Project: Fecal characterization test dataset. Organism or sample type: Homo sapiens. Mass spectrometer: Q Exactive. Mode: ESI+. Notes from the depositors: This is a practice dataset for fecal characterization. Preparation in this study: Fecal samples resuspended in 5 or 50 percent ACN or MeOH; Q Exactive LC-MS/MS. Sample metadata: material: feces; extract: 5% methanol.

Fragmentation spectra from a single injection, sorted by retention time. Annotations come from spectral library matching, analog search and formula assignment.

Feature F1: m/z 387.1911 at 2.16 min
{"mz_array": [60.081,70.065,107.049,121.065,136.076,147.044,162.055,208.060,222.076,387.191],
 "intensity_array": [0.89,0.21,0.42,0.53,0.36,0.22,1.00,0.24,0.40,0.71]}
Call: C21H27N2O5+; most likely C21H27N2O5 as [M]+. No structure assigned. Likely class: Carboxylic acids and derivatives.
Annotated peaks: 60.081 C3H10N+; 70.065 C4H8N+; 107.049 C7H7O+; 121.065 C8H9O+; 136.076 C8H10NO+; 147.044 C9H7O2+; 162.055 C9H8NO2+; 208.060 C10H10NO4+; 222.076 C11H12NO4+; 387.191 precursor
Ranked candidates for C21H27N2O5 [M]+: C[N+](C)(C)C(Cc1ccc(O)cc1)C(=O)NC(Cc1ccc(O)cc1)C(=O)O (in silico) 0.22; none of these 0.78

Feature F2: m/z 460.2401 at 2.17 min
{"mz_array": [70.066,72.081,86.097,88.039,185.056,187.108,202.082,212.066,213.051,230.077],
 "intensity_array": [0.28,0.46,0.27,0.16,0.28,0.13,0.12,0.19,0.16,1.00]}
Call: C19H34N5O8+; most likely C19H33N5O8 as [M+H]+. No structure assigned.
Annotated peaks: 70.066 C4H8N+; 72.081 C4H10N+; 86.097 C5H12N+; 88.039 C3H6NO2+; 185.056 C7H9N2O4+; 187.108 C8H15N2O3+; 202.082 C7H12N3O4+; 212.066 C8H10N3O4+; 213.051 C8H9N2O5+; 230.077 C8H12N3O5+

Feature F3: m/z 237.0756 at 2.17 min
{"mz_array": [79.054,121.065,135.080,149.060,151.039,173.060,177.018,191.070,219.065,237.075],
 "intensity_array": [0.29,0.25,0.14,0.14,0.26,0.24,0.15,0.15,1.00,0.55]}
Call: C12H13O5+; most likely C12H12O5 as [M+H]+. No structure assigned.
Annotated peaks: 79.054 C6H7+; 121.065 C8H9O+; 135.080 C9H11O+; 149.060 C9H9O2+; 151.039 C8H7O3+; 173.060 C11H9O2+; 177.018 C9H5O4+; 191.070 C11H11O3+; 219.065 C12H11O4+; 237.075 precursor

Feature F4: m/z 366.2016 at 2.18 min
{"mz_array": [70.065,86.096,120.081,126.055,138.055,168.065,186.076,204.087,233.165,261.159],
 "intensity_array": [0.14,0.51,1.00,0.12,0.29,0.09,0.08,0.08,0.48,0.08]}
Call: The ion is C18H28N3O5+. Likely class: Polypeptides.
Annotated peaks: 70.065 C4H8N+; 86.096 C5H12N+; 120.081 C8H10N+; 126.055 C6H8NO2+; 138.055 C7H8NO2+; 168.065 C8H10NO3+; 186.076 C8H12NO4+; 204.087 C8H14NO5+; 233.165 C14H21N2O+; 261.159 C15H21N2O2+

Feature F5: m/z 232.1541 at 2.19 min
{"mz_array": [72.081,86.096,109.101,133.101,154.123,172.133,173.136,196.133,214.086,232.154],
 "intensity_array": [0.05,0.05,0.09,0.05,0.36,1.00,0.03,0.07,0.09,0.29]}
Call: The ion is C11H22NO4+.
Annotated peaks: 72.081 C4H10N+; 86.096 C5H12N+; 109.101 C8H13+; 133.101 C10H13+; 154.123 C9H16NO+; 172.133 C9H18NO2+; 196.133 C11H18NO2+; 232.154 precursor

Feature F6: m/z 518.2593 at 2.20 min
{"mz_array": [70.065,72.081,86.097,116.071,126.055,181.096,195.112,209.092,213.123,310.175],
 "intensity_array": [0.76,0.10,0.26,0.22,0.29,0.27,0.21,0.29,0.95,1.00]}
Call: C25H36N5O7+; most likely C25H35N5O7 as [M+H]+. No structure assigned.
Annotated peaks: 70.065 C4H8N+; 72.081 C4H10N+; 86.097 C5H12N+; 116.071 C5H10NO2+; 126.055 C6H8NO2+; 181.096 C9H13N2O2+; 195.112 C10H15N2O2+; 209.092 C10H13N2O3+; 213.123 C10H17N2O3+; 310.175 C15H24N3O4+

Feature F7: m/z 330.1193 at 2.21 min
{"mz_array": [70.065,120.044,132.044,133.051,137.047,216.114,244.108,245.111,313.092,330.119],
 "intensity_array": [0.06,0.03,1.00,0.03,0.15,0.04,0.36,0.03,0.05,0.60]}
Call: Ion C15H16N5O4+; neutral C15H15N5O4, RDBE 11; structure open.
Annotated peaks: 70.065 C4H8N+; 132.044 C8H6NO+; 137.047 C7H7NO2+•; 216.114 C12H14N3O+; 244.108 C13H14N3O2+; 313.092 C15H13N4O4+; 330.119 precursor

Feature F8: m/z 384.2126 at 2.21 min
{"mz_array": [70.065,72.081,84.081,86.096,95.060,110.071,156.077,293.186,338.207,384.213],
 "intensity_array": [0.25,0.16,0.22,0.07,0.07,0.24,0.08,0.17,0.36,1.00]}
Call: C18H30N3O6+; most likely C18H29N3O6 as [M+H]+. No structure assigned.
Annotated peaks: 70.065 C4H8N+; 72.081 C4H10N+; 84.081 C5H10N+; 86.096 C5H12N+; 95.060 C5H7N2+; 110.071 C5H8N3+; 156.077 C6H10N3O2+; 293.186 C16H25N2O3+; 338.207 C17H28N3O4+; 384.213 precursor
Ranked candidates for C18H29N3O6 [M+H]+: CCCNC(=O)C1OC1C(=O)NC(C(=O)N1CCCC1C(=O)O)C(C)CC 0.19; none of these 0.81

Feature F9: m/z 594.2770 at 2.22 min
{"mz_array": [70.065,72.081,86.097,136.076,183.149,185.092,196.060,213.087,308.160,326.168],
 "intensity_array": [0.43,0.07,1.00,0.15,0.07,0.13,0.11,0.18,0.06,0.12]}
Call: C27H40N5O10+; most likely C27H39N5O10 as [M+H]+. No structure assigned. Likely class: Polypeptides.
Annotated peaks: 70.065 C4H8N+; 72.081 C4H10N+; 86.097 C5H12N+; 136.076 C8H10NO+; 183.149 C10H19N2O+; 185.092 C8H13N2O3+; 196.060 C9H10NO4+; 213.087 C9H13N2O4+; 308.160 C15H22N3O4+; 326.168 C10H24N5O7+
Ranked candidates for C27H39N5O10 [M+H]+: CCC(C)C(NC(=O)C1CCCN1C(=O)C(N)CC(=O)O)C(=O)NC(Cc1ccc(O)cc1)C(=O)NC(CO)C(=O)O (in silico) 0.19; none of these 0.81

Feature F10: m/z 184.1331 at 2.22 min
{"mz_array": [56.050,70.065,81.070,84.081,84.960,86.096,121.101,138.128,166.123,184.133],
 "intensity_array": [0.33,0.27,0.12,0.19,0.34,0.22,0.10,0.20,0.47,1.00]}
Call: The ion is C10H18NO2+.
Annotated peaks: 56.050 C3H6N+; 70.065 C4H8N+; 81.070 C6H9+; 84.081 C5H10N+; 86.096 C5H12N+; 121.101 C9H13+; 138.128 C9H16N+; 166.123 C10H16NO+; 184.133 precursor

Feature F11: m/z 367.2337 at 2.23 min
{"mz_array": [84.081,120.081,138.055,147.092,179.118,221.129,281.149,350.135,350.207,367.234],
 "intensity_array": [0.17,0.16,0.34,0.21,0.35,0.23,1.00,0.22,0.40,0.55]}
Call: Best ion formula, uncertain: C18H31N4O4+.
Annotated peaks: 84.081 C5H10N+; 120.081 C8H10N+; 138.055 C7H8NO2+; 147.092 C9H11N2+; 179.118 C10H15N2O+; 221.129 C12H17N2O2+; 281.149 C14H21N2O4+; 350.207 C18H28N3O4+; 367.234 precursor

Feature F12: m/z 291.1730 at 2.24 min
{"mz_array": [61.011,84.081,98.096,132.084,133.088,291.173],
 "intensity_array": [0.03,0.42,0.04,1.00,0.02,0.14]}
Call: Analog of Met-Leu (CSCCC(N)C(=O)NC(CC(C)C)C(=O)O); mass difference +28.0313, +C2H4. Ion C13H27N2O3S+, neutral C13H26N2O3S.
Annotated peaks: 61.011 C2H5S+; 84.081 C5H10N+; 98.096 C6H12N+; 132.084 C6H14NS+; 291.173 precursor

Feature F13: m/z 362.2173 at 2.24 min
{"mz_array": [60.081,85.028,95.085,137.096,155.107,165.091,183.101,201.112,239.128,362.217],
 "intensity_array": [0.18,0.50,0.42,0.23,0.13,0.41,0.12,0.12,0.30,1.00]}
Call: Lipid CAR 10:1;O3 (C17H31NO7, [M+H]+); chains and positions are not fixed.
Annotated peaks: 60.081 C3H10N+; 85.028 C4H5O2+; 95.085 C7H11+; 137.096 C9H13O+; 155.107 C9H15O2+; 165.091 C10H13O2+; 183.101 C10H15O3+; 201.112 C10H17O4+; 362.217 precursor

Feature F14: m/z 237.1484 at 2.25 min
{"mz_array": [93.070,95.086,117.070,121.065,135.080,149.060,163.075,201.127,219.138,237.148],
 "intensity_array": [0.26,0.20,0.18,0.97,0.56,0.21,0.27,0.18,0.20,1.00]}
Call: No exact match. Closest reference: Dihydrojasmonic Acid, CCCCCC1C(=O)CCC1CC(=O)O ([M+H-H2O]+ 195.1380), shifted by +42.0106 (+C2H2O). Ion formula C14H21O3+. The formula is firmer than the structure.
Annotated peaks: 93.070 C7H9+; 95.086 C7H11+; 117.070 C9H9+; 121.065 C8H9O+; 135.080 C9H11O+; 149.060 C9H9O2+; 163.075 C10H11O2+; 201.127 C14H17O+; 219.138 C14H19O2+; 237.148 precursor

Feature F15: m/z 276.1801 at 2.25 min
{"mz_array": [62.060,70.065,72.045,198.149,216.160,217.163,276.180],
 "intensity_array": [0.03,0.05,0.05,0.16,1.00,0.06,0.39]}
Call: The ion is C13H26NO5+.
Annotated peaks: 70.065 C4H8N+; 72.045 C3H6NO+; 198.149 C11H20NO2+; 216.160 C11H22NO3+; 276.180 precursor

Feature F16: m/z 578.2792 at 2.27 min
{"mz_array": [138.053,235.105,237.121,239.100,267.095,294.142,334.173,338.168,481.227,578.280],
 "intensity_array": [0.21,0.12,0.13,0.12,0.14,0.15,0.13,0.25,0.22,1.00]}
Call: C25H41N5NaO9+; most likely C25H41N5O9 as [M+Na]+. No structure assigned.
Annotated peaks: 138.053 C5H9NNaO2+; 235.105 C10H16N2NaO3+; 237.121 C10H18N2NaO3+; 239.100 C9H16N2NaO4+; 267.095 C10H16N2NaO5+; 294.142 C12H21N3NaO4+; 334.173 C15H25N3NaO4+; 338.168 C14H25N3NaO5+; 481.227 C20H34N4NaO8+; 578.280 precursor

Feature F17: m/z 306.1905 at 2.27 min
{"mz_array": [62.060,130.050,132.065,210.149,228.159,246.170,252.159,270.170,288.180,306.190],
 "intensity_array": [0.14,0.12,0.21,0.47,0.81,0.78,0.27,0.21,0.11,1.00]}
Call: C14H28NO6+; most likely C14H27NO6 as [M+H]+. No structure assigned.
Annotated peaks: 62.060 C2H8NO+; 130.050 C5H8NO3+; 132.065 C5H10NO3+; 210.149 C12H20NO2+; 228.159 C12H22NO3+; 246.170 C12H24NO4+; 252.159 C14H22NO3+; 270.170 C14H24NO4+; 288.180 C14H26NO5+; 306.190 precursor

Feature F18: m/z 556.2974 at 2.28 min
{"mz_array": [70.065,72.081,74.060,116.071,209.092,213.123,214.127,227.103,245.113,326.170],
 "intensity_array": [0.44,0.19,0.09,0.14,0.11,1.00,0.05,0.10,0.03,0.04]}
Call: C25H42N5O9+; most likely C25H41N5O9 as [M+H]+. No structure assigned. Likely class: Polypeptides.
Annotated peaks: 70.065 C4H8N+; 72.081 C4H10N+; 74.060 C3H8NO+; 116.071 C5H10NO2+; 209.092 C10H13N2O3+; 213.123 C10H17N2O3+; 227.103 C10H15N2O4+
Ranked candidates for C25H41N5O9 [M+H]+: CC(=O)NC(C(=O)NC(C(=O)NC(C(=O)N1CCCC1C(=O)N1CCCC1C(=O)O)C(C)C)C(C)O)C(C)O (in silico) 0.20; none of these 0.80

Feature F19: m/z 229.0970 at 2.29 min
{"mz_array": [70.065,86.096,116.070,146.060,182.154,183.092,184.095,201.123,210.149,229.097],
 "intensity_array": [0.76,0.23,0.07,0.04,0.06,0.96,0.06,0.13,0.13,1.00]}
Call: The ion is C13H13N2O2+.
Annotated peaks: 70.065 C4H8N+; 146.060 C9H8NO+; 183.092 C12H11N2+; 229.097 precursor

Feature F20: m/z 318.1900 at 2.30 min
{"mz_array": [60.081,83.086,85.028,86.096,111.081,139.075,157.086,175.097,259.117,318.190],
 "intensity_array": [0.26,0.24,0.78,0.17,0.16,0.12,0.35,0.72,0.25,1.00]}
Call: [M+H]+ of CAR 8:1;O2, C15H27NO6 (rule-based lipid annotation).
Annotated peaks: 60.081 C3H10N+; 83.086 C6H11+; 85.028 C4H5O2+; 86.096 C5H12N+; 111.081 C7H11O+; 139.075 C8H11O2+; 157.086 C8H13O3+; 175.097 C8H15O4+; 259.117 C12H19O6+; 318.190 precursor

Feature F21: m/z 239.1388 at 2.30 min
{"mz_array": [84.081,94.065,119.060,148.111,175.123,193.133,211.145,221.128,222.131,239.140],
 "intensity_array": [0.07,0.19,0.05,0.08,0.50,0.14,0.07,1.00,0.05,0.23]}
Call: C12H19N2O3+; most likely C12H18N2O3 as [M+H]+. No structure assigned.
Annotated peaks: 84.081 C5H10N+; 94.065 C6H8N+; 119.060 C7H7N2+; 148.111 C10H14N+; 175.123 C11H15N2+; 193.133 C11H17N2O+; 221.128 C12H17N2O2+; 239.140 precursor

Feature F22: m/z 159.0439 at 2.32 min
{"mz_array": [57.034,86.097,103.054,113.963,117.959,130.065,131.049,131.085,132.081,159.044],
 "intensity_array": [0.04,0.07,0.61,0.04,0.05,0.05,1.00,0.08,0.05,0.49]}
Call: The ion is C10H7O2+.
Annotated peaks: 103.054 C8H7+; 131.049 C9H7O+; 159.044 precursor
Ranked candidates for C10H6O2 [M+H]+: 1,2-Naphthoquinone, O=C1C=Cc2ccccc2C1=O 0.20; 1,4-Naphthoquinone, O=C1C=CC(=O)c2ccccc21 0.07; 3-methylideneindene-1,2-dione, C=C1C(=O)C(=O)c2ccccc21 0.05; none of these 0.68

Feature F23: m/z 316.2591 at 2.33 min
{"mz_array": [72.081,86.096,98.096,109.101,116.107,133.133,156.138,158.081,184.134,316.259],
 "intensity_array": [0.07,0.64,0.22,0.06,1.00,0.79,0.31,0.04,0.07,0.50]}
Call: Best formula C16H33N3O3 as [M+H]+; not identified further.
Annotated peaks: 72.081 C4H10N+; 86.096 C5H12N+; 98.096 C6H12N+; 109.101 C8H13+; 116.107 C6H14NO+; 133.133 C6H17N2O+; 156.138 C9H18NO+; 158.081 C7H12NO3+; 184.134 C10H18NO2+; 316.259 precursor

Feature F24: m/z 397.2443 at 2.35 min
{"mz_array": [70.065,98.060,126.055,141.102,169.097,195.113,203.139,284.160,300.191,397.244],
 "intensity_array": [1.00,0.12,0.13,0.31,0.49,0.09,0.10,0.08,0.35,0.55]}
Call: C19H33N4O5+; most likely C19H32N4O5 as [M+H]+. No structure assigned. Likely class: Polypeptides.
Annotated peaks: 70.065 C4H8N+; 98.060 C5H8NO+; 126.055 C6H8NO2+; 141.102 C7H13N2O+; 169.097 C8H13N2O2+; 195.113 C10H15N2O2+; 203.139 C9H19N2O3+; 284.160 C13H22N3O4+; 300.191 C14H26N3O4+; 397.244 precursor
Ranked candidates for C19H32N4O5 [M+H]+: CC(C)CC(NC(=O)C(C)NC(=O)C1CCCN1C(=O)C1CCCN1)C(=O)O (in silico) 0.06; CCC(C)C(NC(=O)C(C)NC(=O)C1CCCN1C(=O)C1CCCN1)C(=O)O (in silico) 0.05; none of these 0.89

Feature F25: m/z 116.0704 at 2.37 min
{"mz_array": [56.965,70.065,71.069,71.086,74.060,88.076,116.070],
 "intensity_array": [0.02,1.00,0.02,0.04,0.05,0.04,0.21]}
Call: Proline, O=C(O)C1CCCN1; C5H9NO2, [M+H]+. No standard was run. Likely class: Carboxylic acids and derivatives.
Annotated peaks: 70.065 C4H8N+ pyrrolinium (proline/pyrrolidine immonium); 74.060 C3H8NO+; 88.076 C4H10NO+; 116.070 precursor
Ranked candidates for C5H9NO2 [M+H]+: Proline, O=C(O)C1CCCN1 0.91; none of these 0.09

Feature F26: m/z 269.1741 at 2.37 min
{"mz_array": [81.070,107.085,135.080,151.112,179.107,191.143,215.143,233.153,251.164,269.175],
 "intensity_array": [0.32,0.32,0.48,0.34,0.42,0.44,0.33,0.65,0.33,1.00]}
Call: C15H25O4+; most likely C15H24O4 as [M+H]+. No structure assigned.
Annotated peaks: 81.070 C6H9+; 107.085 C8H11+; 135.080 C9H11O+; 151.112 C10H15O+; 179.107 C11H15O2+; 191.143 C13H19O+; 215.143 C15H19O+; 233.153 C15H21O2+; 251.164 C15H23O3+; 269.175 precursor
Ranked candidates for C15H24O4 [M+H]+: Deoxydihydro-artemisinin, CC1CCC2C(C)C(O)OC3OC4(C)CCC1C32O4 0.10; CC1CCC2C(C)COC3OC4(C)CCC1C32OO4 0.03; none of these 0.87

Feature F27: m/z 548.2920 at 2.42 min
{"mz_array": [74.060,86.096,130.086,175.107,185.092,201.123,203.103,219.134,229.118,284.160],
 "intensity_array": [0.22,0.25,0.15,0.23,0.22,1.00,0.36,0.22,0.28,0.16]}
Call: C23H42N5O10+; most likely C23H41N5O10 as [M+H]+. No structure assigned. Likely class: Carboxylic acids and derivatives.
Annotated peaks: 74.060 C3H8NO+; 86.096 C5H12N+; 130.086 C6H12NO2+; 175.107 C7H15N2O3+; 185.092 C8H13N2O3+; 201.123 C9H17N2O3+; 203.103 C8H15N2O4+; 219.134 C9H19N2O4+; 229.118 C10H17N2O4+; 284.160 C13H22N3O4+

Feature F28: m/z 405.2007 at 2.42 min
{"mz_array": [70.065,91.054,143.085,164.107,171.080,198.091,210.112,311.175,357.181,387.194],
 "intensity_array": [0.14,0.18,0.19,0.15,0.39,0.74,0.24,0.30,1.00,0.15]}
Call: The ion is C21H29N2O6+. Likely class: Carboxylic acids and derivatives.
Annotated peaks: 70.065 C4H8N+; 91.054 C7H7+; 143.085 C11H11+; 164.107 C10H14NO+; 171.080 C12H11O+; 198.091 C13H12NO+; 210.112 C11H16NO3+; 311.175 C19H23N2O2+; 357.181 C20H25N2O4+

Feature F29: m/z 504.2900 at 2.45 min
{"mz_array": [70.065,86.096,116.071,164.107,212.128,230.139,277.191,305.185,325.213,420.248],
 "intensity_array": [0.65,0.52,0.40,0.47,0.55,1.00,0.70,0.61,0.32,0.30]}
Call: C23H42N3O9+; most likely C23H41N3O9 as [M+H]+. No structure assigned. Likely class: Carboxylic acids and derivatives.
Annotated peaks: 70.065 C4H8N+; 86.096 C5H12N+; 116.071 C5H10NO2+; 164.107 C10H14NO+; 212.128 C11H18NO3+; 230.139 C11H20NO4+; 277.191 C16H25N2O2+; 325.213 C17H29N2O4+; 420.248 C22H34N3O5+

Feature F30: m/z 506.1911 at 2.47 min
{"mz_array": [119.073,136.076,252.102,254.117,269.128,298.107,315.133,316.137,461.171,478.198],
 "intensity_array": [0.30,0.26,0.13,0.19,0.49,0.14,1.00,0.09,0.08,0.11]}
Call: C27H28N3O7+; most likely C27H27N3O7 as [M+H]+. No structure assigned. Likely class: Carboxylic acids and derivatives.
Annotated peaks: 119.073 C8H9N+•; 136.076 C8H10NO+; 252.102 C16H14NO2+; 254.117 C16H16NO2+; 269.128 C16H17N2O2+; 298.107 C17H16NO4+; 315.133 C17H19N2O4+; 461.171 C26H25N2O6+; 478.198 C26H28N3O6+
Ranked candidates for C27H27N3O7 [M+H]+: NC1Cc2ccc(O)c(c2)Oc2ccc(cc2)CC(C(=O)O)NC(=O)C(Cc2ccc(O)cc2)NC1=O (in silico) 0.14; NC1Cc2ccc(cc2)Oc2cc(ccc2O)CC(C(=O)O)N=C(O)C(Cc2ccc(O)cc2)N=C1O (in silico) 0.03; none of these 0.83

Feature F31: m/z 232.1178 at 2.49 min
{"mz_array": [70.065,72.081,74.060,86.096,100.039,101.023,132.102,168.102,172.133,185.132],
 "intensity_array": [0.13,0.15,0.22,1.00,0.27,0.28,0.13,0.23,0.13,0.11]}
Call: C10H18NO5+; most likely C10H17NO5 as [M+H]+. No structure assigned. Likely class: Carboxylic acids and derivatives.
Annotated peaks: 70.065 C4H8N+; 72.081 C4H10N+; 74.060 C3H8NO+; 86.096 C5H12N+; 100.039 C4H6NO2+; 101.023 C4H5O3+; 132.102 C6H14NO2+; 168.102 C9H14NO2+
Ranked candidates for C10H17NO5 [M+H]+: 2-(3-carboxypropanoylamino)-3-methylpentanoic acid, CCC(C)C(NC(=O)CCC(=O)O)C(=O)O 0.27; N-succinyl-leucine, CC(C)CC(NC(=O)CCC(=O)O)C(=O)O 0.17; none of these 0.56

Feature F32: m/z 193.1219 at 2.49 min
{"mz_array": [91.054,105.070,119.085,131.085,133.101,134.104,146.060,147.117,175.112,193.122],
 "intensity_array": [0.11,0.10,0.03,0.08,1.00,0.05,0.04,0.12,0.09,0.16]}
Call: The ion is C12H17O2+.
Annotated peaks: 91.054 C7H7+; 105.070 C8H9+; 131.085 C10H11+; 133.101 C10H13+; 147.117 C11H15+; 175.112 C12H15O+; 193.122 precursor

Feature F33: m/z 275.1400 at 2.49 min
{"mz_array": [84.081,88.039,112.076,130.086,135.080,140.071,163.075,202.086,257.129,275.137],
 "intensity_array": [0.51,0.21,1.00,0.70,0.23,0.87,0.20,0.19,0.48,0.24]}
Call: C15H19N2O3+; most likely C15H18N2O3 as [M+H]+. No structure assigned.
Annotated peaks: 84.081 C5H10N+; 88.039 C3H6NO2+; 112.076 C6H10NO+; 130.086 C6H12NO2+; 135.080 C9H11O+; 140.071 C7H10NO2+; 163.075 C10H11O2+; 202.086 C12H12NO2+; 257.129 C15H17N2O2+; 275.137 precursor
Ranked candidates for C15H18N2O3 [M+H]+: O=C(O)CCCCNCC(=O)c1c[nH]c2ccccc12 (in silico) 0.10; none of these 0.90

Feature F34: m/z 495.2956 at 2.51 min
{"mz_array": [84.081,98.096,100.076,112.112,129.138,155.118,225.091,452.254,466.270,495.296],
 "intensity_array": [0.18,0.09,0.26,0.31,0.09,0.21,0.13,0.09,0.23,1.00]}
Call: C28H39N4O4+; most likely C28H38N4O4 as [M+H]+. No structure assigned. Likely class: Macrolactams.
Annotated peaks: 84.081 C5H10N+; 98.096 C6H12N+; 100.076 C5H10NO+; 112.112 C7H14N+; 129.138 C7H17N2+; 155.118 C8H15N2O+; 225.091 C15H13O2+; 452.254 C26H34N3O4+; 466.270 C27H36N3O4+; 495.296 precursor
Ranked candidates for C28H38N4O4 [M+H]+: O=C1CC2NCCCNCCCCN(CCCN1)C(=O)CCc1ccc(O)c(c1)Oc1ccc2cc1 (in silico) 0.18; none of these 0.82

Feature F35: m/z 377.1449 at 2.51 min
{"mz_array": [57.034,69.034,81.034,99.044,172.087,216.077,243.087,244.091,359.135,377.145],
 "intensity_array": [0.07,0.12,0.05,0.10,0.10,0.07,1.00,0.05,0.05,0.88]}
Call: Putatively Riboflavin (C17H20N4O6, [M+H]+): Cc1cc2nc3c(O)nc(=O)nc-3n(CC(O)C(O)C(O)CO)c2cc1C. Class: Organoheterocyclic compounds / Pteridines and derivatives.
Annotated peaks: 57.034 C3H5O+; 69.034 C4H5O+; 81.034 C5H5O+; 99.044 C5H7O2+; 172.087 C10H10N3+; 216.077 C11H10N3O2+; 243.087 C12H11N4O2+ from *n1c2nc(=O)nc(O)c-2nc2cc(C)c(C)cc21; 359.135 C17H19N4O5+; 377.145 precursor

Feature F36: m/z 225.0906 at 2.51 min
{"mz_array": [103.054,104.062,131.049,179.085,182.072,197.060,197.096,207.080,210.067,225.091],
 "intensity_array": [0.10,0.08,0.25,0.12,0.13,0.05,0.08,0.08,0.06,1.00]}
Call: The ion is C15H13O2+.
Annotated peaks: 103.054 C8H7+; 104.062 C8H8+•; 131.049 C9H7O+; 179.085 C14H11+; 182.072 C13H10O+•; 197.060 C13H9O2+; 197.096 C14H13O+; 207.080 C15H11O+; 210.067 C14H10O2+•; 225.091 precursor

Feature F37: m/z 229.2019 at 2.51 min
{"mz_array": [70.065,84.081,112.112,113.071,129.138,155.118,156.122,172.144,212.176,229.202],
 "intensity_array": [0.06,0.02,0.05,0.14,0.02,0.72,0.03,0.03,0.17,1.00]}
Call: C11H25N4O+; most likely C11H24N4O as [M+H]+. No structure assigned.
Annotated peaks: 70.065 C4H8N+; 112.112 C7H14N+; 113.071 C5H9N2O+; 155.118 C8H15N2O+; 212.176 C11H22N3O+; 229.202 precursor
Ranked candidates for C11H24N4O [M+H]+: NCCCNCCCCN1CCCNC1=O (in silico) 0.15; N-(3-aminopropyl)-N'-(3-isocyanatopropyl)butane-1,4-diamine, NCCCNCCCCNCCCN=C=O 0.03; none of these 0.82

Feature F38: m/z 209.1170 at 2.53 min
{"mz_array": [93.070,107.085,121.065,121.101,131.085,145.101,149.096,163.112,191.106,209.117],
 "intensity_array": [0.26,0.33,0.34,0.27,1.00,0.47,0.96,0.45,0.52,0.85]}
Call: The ion is C12H17O3+.
Annotated peaks: 93.070 C7H9+; 107.085 C8H11+; 121.065 C8H9O+; 121.101 C9H13+; 131.085 C10H11+; 145.101 C11H13+; 149.096 C10H13O+; 163.112 C11H15O+; 191.106 C12H15O2+; 209.117 precursor
